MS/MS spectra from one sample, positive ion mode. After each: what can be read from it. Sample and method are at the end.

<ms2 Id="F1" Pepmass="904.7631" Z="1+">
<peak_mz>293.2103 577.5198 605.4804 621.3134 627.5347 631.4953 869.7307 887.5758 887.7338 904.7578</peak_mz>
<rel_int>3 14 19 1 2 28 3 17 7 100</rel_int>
<ion>"C18H29O3+" "C37H69O4+" "" "" "C41H71O4+" "C39H67O6+" "" "" "C55H99O8+ (loss of NH3)" "C55H102NO8+ precursor"</ion>
</ms2>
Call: Composition C55H102NO8+; not identified further. Likely class: Glycerolipids. Retention 9.1 min.

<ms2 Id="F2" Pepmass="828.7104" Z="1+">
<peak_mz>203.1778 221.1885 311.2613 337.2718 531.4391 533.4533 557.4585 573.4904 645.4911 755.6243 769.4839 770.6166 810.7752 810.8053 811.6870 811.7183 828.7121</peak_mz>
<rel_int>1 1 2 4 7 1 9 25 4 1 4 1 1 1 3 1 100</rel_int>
<ion>"C15H23+" "C15H25O+" "" "C21H37O3+" "C34H59O4+" "C34H61O4+" "C36H61O4+" "" "C39H67NO6+•" "" "" "" "" "" "" "" "C52H94NO6+ precursor"</ion>
</ms2>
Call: The ion is best explained as C52H94NO6+. Retention 9.6 min.

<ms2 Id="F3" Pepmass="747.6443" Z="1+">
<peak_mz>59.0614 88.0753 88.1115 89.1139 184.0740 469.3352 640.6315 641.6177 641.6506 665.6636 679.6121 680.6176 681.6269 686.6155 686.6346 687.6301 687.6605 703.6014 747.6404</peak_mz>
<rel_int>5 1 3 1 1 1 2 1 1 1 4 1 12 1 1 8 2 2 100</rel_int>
<ion>"" "C4H10NO+" "C5H14N+" "" "C12H10NO+" "" "" "" "" "" "C45H79N2O2+ (loss of C4H4O)" "" "C45H81N2O2+ (loss of C4H2O)" "" "" "C48H81NO+•" "" "C48H79O3+ (loss of CH4N2)" "C49H83N2O3+ precursor"</ion>
</ms2>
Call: Composition C49H83N2O3+; not identified further. Another ion of the same compound would help confirm this. Retention 9.3 min.

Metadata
Sample origin: Mus musculus
This injection: strain: C57BL/6; material: plasma; treatment: control diet; time: 16 weeks of age
Data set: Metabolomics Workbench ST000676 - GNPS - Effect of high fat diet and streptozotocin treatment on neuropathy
